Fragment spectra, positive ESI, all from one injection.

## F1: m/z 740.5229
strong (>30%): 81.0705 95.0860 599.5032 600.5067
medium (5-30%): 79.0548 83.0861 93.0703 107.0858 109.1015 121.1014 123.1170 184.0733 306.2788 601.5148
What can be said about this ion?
Composition C41H75NO8P+; not identified further. (p = 1.00). Elutes at 5.7 min.
Annotated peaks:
  79.0548: C6H7+
  81.0705: C6H9+
  83.0861: C6H11+
  93.0703: C7H9+
  95.0860: C7H11+
  107.0858: C8H11+
  109.1015: C8H13+
  121.1014: C9H13+
  123.1170: C9H15+
  184.0733: C5H15NO4P+
  306.2788: C20H36NO+
  599.5032: C39H67O4+

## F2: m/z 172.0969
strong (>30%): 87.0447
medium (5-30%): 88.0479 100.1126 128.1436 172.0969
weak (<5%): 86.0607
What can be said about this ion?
Composition C8H14NO3+; not identified further. (p = 0.99). Elutes at 6.0 min.
Annotated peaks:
  87.0447: C4H7O2+ (C4H7NO lost)
  100.1126: C6H14N+ (C2O3 lost)
  172.0969: C8H14NO3+ precursor

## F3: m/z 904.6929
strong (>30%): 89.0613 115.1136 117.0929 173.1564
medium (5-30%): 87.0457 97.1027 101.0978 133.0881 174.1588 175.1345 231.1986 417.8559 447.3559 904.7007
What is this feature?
No confident match or formula. Elutes at 5.9 min.

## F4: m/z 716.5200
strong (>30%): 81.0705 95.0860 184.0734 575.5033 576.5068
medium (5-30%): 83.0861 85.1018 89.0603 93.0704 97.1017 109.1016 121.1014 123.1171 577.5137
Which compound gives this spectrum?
Composition C39H75NO8P+; not identified further. (p = 1.00). Elutes at 5.5 min.
Annotated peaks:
  81.0705: C6H9+
  83.0861: C6H11+
  85.1018: C6H13+
  93.0704: C7H9+
  95.0860: C7H11+
  97.1017: C7H13+
  109.1016: C8H13+
  121.1014: C9H13+
  123.1171: C9H15+
  184.0734: C5H15NO4P+
  575.5033: C37H67O4+

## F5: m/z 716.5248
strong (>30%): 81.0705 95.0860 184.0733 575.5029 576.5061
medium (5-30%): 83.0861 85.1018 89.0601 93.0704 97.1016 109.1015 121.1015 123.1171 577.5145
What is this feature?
Composition C39H75NO8P+; not identified further. (p = 0.90). Elutes at 6.1 min.
Annotated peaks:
  81.0705: C6H9+
  83.0861: C6H11+
  85.1018: C6H13+
  93.0704: C7H9+
  95.0860: C7H11+
  97.1016: C7H13+
  109.1015: C8H13+
  121.1015: C9H13+
  123.1171: C9H15+
  184.0733: C5H15NO4P+
  575.5029: C37H67O4+

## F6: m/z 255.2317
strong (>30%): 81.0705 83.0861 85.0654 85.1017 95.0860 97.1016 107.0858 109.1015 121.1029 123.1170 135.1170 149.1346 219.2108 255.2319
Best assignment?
Composition C16H31O2+; not identified further. (p = 1.00). Elutes at 5.5 min.
Annotated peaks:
  81.0705: C6H9+
  83.0861: C6H11+
  85.0654: C5H9O+
  85.1017: C6H13+
  95.0860: C7H11+
  97.1016: C7H13+
  107.0858: C8H11+
  109.1015: C8H13+
  123.1170: C9H15+
  135.1170: C10H15+
  219.2108: C16H27+ (2 H2O lost)
  255.2319: C16H31O2+ precursor

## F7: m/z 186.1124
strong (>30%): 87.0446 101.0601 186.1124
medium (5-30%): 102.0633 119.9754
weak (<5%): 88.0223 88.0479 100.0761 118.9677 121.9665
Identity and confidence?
Composition C9H16NO3+; not identified further. (p = 0.99). Elutes at 6.5 min.
Annotated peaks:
  87.0446: C4H7O2+ (C5H9NO lost)
  100.0761: C5H10NO+ (C4H6O2 lost)
  101.0601: C5H9O2+ (C4H7NO lost)
  186.1124: C9H16NO3+ precursor

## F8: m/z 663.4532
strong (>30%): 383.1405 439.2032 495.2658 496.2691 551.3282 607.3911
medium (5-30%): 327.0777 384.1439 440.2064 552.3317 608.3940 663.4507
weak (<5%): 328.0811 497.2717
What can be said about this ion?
C42H63O4P, seen as [M+H]+. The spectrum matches Tris(2,4-di-tert-butylphenyl)phosphate, CC(C)(C)c1ccc(OP(=O)(Oc2ccc(C(C)(C)C)cc2C(C)(C)C)Oc2ccc(C(C)(C)C)cc2C(C)(C)C)c(C(C)(C)C)c1 (MSI level 2). Elutes at 6.1 min.
Annotated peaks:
  327.0777: C18H16O4P+
  383.1405: C22H24O4P+
  439.2032: C26H32O4P+
  495.2658: C30H40O4P+
  551.3282: C34H48O4P+
  607.3911: C38H56O4P+ (C4H8 lost)
  663.4507: C42H64O4P+ precursor

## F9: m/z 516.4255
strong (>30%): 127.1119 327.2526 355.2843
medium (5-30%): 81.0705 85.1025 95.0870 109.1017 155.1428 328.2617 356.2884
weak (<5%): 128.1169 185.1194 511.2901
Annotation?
C29H58NO6+; most likely C29H54O6 as [M+NH4]+. No structure assigned. Likely class: Glycerolipids. (p = 0.95). Elutes at 6.7 min.
Annotated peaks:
  81.0705: C6H9+
  109.1017: C8H13+
  127.1119: C8H15O+
  155.1428: C10H19O+
  327.2526: C19H35O4+
  355.2843: C21H39O4+

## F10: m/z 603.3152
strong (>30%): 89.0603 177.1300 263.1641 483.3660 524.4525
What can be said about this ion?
No confident match or formula. Elutes at 5.9 min.

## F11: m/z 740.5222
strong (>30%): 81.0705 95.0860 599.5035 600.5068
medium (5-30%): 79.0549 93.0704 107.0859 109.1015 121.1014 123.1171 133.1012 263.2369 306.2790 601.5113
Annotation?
phosphatidylethanolamine; PE 36:4; C41H74NO8P; [M+H]+. Only the total of carbons and double bonds is known. Elutes at 6.0 min.
Annotated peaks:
  79.0549: C6H7+
  81.0705: C6H9+
  93.0704: C7H9+
  95.0860: C7H11+
  107.0859: C8H11+
  109.1015: C8H13+
  121.1014: C9H13+
  123.1171: C9H15+
  133.1012: C10H13+
  263.2369: C18H31O+
  306.2790: C20H36NO+
  599.5035: C39H67O4+

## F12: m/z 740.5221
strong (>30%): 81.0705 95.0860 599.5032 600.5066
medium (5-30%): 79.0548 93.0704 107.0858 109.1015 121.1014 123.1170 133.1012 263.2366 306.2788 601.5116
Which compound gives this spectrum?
Level 3: PE 36:4 | C41H74NO8P | [M+H]+. Only the total of carbons and double bonds is known. Elutes at 6.1 min.
Annotated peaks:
  79.0548: C6H7+
  81.0705: C6H9+
  93.0704: C7H9+
  95.0860: C7H11+
  107.0858: C8H11+
  109.1015: C8H13+
  121.1014: C9H13+
  123.1170: C9H15+
  133.1012: C10H13+
  263.2366: C18H31O+
  306.2788: C20H36NO+
  599.5032: C39H67O4+

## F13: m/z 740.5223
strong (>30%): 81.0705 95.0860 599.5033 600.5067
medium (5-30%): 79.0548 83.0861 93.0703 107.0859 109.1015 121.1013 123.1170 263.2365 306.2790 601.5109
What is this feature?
[M+H]+ of PE 36:4, C41H74NO8P (rule-based lipid annotation). Elutes at 6.2 min.
Annotated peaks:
  79.0548: C6H7+
  81.0705: C6H9+
  83.0861: C6H11+
  93.0703: C7H9+
  95.0860: C7H11+
  107.0859: C8H11+
  109.1015: C8H13+
  121.1013: C9H13+
  123.1170: C9H15+
  263.2365: C18H31O+
  306.2790: C20H36NO+
  599.5033: C39H67O4+

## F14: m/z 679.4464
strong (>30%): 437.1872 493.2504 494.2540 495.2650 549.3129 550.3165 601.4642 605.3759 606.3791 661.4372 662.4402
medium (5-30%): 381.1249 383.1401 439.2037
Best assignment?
No annotation. Elutes at 6.6 min.

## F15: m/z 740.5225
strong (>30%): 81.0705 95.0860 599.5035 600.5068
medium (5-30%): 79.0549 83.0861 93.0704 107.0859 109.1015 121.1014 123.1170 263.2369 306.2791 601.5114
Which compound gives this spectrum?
phosphatidylethanolamine; PE 36:4; C41H74NO8P; [M+H]+. Only the total of carbons and double bonds is known. Elutes at 5.9 min.
Annotated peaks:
  79.0549: C6H7+
  81.0705: C6H9+
  83.0861: C6H11+
  93.0704: C7H9+
  95.0860: C7H11+
  107.0859: C8H11+
  109.1015: C8H13+
  121.1014: C9H13+
  123.1170: C9H15+
  263.2369: C18H31O+
  306.2791: C20H36NO+
  599.5035: C39H67O4+

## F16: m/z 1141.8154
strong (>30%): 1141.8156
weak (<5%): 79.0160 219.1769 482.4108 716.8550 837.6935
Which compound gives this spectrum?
Unassigned. Elutes at 6.4 min.

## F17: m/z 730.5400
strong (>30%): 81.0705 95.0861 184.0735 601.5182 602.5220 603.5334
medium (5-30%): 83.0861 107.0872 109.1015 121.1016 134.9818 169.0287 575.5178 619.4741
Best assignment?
Composition C40H77NO8P+; not identified further. Likely class: Glycerophospholipids. (p = 0.94). Elutes at 6.5 min.
Annotated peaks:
  81.0705: C6H9+
  83.0861: C6H11+
  95.0861: C7H11+
  109.1015: C8H13+
  121.1016: C9H13+
  184.0735: C5H15NO4P+
  575.5178: C34H72O4P+
  601.5182: C39H69O4+
  603.5334: C39H71O4+
  619.4741: C37H66NO4P+•

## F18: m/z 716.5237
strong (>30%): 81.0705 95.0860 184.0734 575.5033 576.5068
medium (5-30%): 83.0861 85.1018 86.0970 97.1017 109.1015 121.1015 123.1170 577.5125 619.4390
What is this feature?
Composition C39H75NO8P+; not identified further. Likely class: Glycerophospholipids. (p = 1.00). Elutes at 5.6 min.
Annotated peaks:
  81.0705: C6H9+
  83.0861: C6H11+
  85.1018: C6H13+
  86.0970: C5H12N+
  95.0860: C7H11+
  97.1017: C7H13+
  109.1015: C8H13+
  121.1015: C9H13+
  123.1170: C9H15+
  184.0734: C5H15NO4P+
  575.5033: C37H67O4+

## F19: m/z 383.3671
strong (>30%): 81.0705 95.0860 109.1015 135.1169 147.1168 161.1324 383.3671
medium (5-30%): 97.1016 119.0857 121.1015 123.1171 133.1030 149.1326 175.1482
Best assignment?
Composition C28H47+; not identified further. (p = 1.00). Elutes at 5.4 min.
Annotated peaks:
  81.0705: C6H9+
  95.0860: C7H11+
  97.1016: C7H13+
  109.1015: C8H13+
  119.0857: C9H11+
  121.1015: C9H13+
  123.1171: C9H15+
  135.1169: C10H15+
  147.1168: C11H15+
  149.1326: C11H17+
  161.1324: C12H17+
  175.1482: C13H19+
  383.3671: C28H47+ precursor
Structure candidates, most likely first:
  0.26 Campesterol, CC(C)C(C)CCC(C)C1CCC2C3CC=C4CC(O)CCC4(C)C3CCC12C as [M+H-H2O]+
  0.04 6alpha-hydroxycampestanol, CC(C)C(C)CCC(C)C1CCC2C3CC(O)C4CC(O)CCC4(C)C3CCC12C as [M+H-2H2O]+
  0.70 other

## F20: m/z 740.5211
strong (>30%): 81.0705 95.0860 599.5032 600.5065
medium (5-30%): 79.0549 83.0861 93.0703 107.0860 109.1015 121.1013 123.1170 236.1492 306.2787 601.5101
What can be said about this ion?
Level 3: PE 36:4 | C41H74NO8P | [M+H]+. Only the total of carbons and double bonds is known. Elutes at 6.6 min.
Annotated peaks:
  79.0549: C6H7+
  81.0705: C6H9+
  83.0861: C6H11+
  93.0703: C7H9+
  95.0860: C7H11+
  107.0860: C8H11+
  109.1015: C8H13+
  121.1013: C9H13+
  123.1170: C9H15+
  236.1492: C10H22NO5+
  306.2787: C20H36NO+
  599.5032: C39H67O4+

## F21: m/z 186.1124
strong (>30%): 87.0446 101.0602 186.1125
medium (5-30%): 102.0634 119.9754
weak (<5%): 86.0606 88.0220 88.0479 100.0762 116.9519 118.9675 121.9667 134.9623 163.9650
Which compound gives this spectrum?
Composition C9H16NO3+; not identified further. (p = 0.99). Elutes at 6.4 min.
Annotated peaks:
  87.0446: C4H7O2+ (C5H9NO lost)
  100.0762: C5H10NO+ (C4H6O2 lost)
  101.0602: C5H9O2+ (C4H7NO lost)
  186.1125: C9H16NO3+ precursor

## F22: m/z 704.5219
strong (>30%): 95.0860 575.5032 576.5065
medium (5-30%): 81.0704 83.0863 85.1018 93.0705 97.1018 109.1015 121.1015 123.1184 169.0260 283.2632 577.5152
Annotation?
Composition C38H75NO8P+; not identified further. (p = 0.97). Elutes at 6.6 min.
Annotated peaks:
  81.0704: C6H9+
  83.0863: C6H11+
  85.1018: C6H13+
  93.0705: C7H9+
  95.0860: C7H11+
  97.1018: C7H13+
  109.1015: C8H13+
  121.1015: C9H13+
  169.0260: C4H10O5P+
  283.2632: C18H35O2+
  575.5032: C37H67O4+

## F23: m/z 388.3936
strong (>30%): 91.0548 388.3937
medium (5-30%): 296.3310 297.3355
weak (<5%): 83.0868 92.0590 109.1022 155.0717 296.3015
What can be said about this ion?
[M]+ of C27H50N: N-Benzyldimethylstearyl ammonium, CCCCCCCCCCCCCCCCCC[N+](C)(C)Cc1ccccc1, or an isomer much like it. (p = 0.96). Elutes at 6.8 min.
Annotated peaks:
  91.0548: C7H7+
  296.3310: C20H42N+ (C7H8 lost)
  388.3937: C27H50N+ precursor
Structure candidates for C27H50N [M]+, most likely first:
  0.96 N-Benzyldimethylstearyl ammonium, CCCCCCCCCCCCCCCCCC[N+](C)(C)Cc1ccccc1
  0.04 other

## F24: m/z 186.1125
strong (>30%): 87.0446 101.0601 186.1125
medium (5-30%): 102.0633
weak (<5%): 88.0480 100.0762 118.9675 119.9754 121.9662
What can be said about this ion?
Composition C9H16NO3+; not identified further. (p = 0.99). Elutes at 6.6 min.
Annotated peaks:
  87.0446: C4H7O2+ (C5H9NO lost)
  100.0762: C5H10NO+ (C4H6O2 lost)
  101.0601: C5H9O2+ (C4H7NO lost)
  186.1125: C9H16NO3+ precursor

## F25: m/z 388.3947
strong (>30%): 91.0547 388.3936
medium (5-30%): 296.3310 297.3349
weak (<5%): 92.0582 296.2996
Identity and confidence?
[M]+ of C27H50N: N-Benzyldimethylstearyl ammonium, CCCCCCCCCCCCCCCCCC[N+](C)(C)Cc1ccccc1, or an isomer much like it. (p = 0.96). Elutes at 6.7 min.
Annotated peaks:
  91.0547: C7H7+
  296.3310: C20H42N+ (C7H8 lost)
  388.3936: C27H50N+ precursor
Structure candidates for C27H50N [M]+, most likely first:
  0.96 N-Benzyldimethylstearyl ammonium, CCCCCCCCCCCCCCCCCC[N+](C)(C)Cc1ccccc1
  0.04 other

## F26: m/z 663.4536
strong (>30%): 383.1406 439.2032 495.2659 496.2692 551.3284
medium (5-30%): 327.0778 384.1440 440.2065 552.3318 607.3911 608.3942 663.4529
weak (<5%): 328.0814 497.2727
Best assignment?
Neutral formula C42H63O4P ([M+H]+); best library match Tris(2,4-di-tert-butylphenyl)phosphate, SMILES CC(C)(C)c1ccc(OP(=O)(Oc2ccc(C(C)(C)C)cc2C(C)(C)C)Oc2ccc(C(C)(C)C)cc2C(C)(C)C)c(C(C)(C)C)c1. Isomers are not excluded. Elutes at 6.0 min.
Annotated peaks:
  327.0778: C18H16O4P+
  383.1406: C22H24O4P+
  439.2032: C26H32O4P+
  495.2659: C30H40O4P+
  551.3284: C34H48O4P+
  607.3911: C38H56O4P+ (C4H8 lost)
  663.4529: C42H64O4P+ precursor

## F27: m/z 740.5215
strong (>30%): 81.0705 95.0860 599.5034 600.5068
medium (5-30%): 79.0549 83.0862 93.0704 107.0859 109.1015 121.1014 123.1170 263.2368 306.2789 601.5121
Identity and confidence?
Lipid: PE 36:4 (C41H74NO8P, [M+H]+). Only the total of carbons and double bonds is known. Elutes at 6.3 min.
Annotated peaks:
  79.0549: C6H7+
  81.0705: C6H9+
  83.0862: C6H11+
  93.0704: C7H9+
  95.0860: C7H11+
  107.0859: C8H11+
  109.1015: C8H13+
  121.1014: C9H13+
  123.1170: C9H15+
  263.2368: C18H31O+
  306.2789: C20H36NO+
  599.5034: C39H67O4+

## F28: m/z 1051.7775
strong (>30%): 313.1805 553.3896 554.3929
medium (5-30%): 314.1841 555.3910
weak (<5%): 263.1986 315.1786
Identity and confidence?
Not annotated. Elutes at 6.6 min.

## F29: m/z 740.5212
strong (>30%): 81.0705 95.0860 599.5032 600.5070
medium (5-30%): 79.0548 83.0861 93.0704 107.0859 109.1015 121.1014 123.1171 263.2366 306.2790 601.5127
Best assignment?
Fragments are those of a phosphatidylethanolamine. Mass fits PE 36:4, C41H74NO8P, as [M+H]+. Elutes at 6.7 min.
Annotated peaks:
  79.0548: C6H7+
  81.0705: C6H9+
  83.0861: C6H11+
  93.0704: C7H9+
  95.0860: C7H11+
  107.0859: C8H11+
  109.1015: C8H13+
  121.1014: C9H13+
  123.1171: C9H15+
  263.2366: C18H31O+
  306.2790: C20H36NO+
  599.5032: C39H67O4+

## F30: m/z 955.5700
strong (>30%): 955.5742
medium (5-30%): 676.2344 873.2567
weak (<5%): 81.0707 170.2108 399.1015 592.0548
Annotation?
No confident match or formula. Elutes at 6.8 min.

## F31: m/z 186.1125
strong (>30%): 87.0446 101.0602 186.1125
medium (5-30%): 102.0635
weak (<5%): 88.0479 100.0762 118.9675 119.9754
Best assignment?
Composition C9H16NO3+; not identified further. (p = 0.99). Elutes at 6.7 min.
Annotated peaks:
  87.0446: C4H7O2+ (C5H9NO lost)
  100.0762: C5H10NO+ (C4H6O2 lost)
  101.0602: C5H9O2+ (C4H7NO lost)
  186.1125: C9H16NO3+ precursor

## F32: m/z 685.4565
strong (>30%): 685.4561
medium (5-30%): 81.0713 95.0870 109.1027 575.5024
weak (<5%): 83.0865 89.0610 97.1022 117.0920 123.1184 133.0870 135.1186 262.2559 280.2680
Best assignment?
No confident match or formula. Elutes at 6.4 min.

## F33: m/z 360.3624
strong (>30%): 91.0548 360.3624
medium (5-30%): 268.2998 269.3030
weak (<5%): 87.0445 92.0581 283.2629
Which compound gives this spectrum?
[M]+ of C25H46N: Cetalkonium, CCCCCCCCCCCCCCCC[N+](C)(C)Cc1ccccc1, or an isomer much like it. (p = 0.96). Elutes at 5.8 min.
Annotated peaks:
  91.0548: C7H7+
  268.2998: C18H38N+ (C7H8 lost)
  360.3624: C25H46N+ precursor
Structure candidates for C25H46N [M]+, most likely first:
  0.96 Cetalkonium, CCCCCCCCCCCCCCCC[N+](C)(C)Cc1ccccc1
  0.04 other

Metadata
Source: Zea mays
Instrument: Q-Exactive
Study design: Untargeted LC-MS/MS metabolomics of maize plants, with healthy and infected groups and a set of tissue-type samples. The design appears to compare healthy with infected plants.
Method: Q-Exactive LC-MS/MS
Health: infected
Study: 3D-Maize I
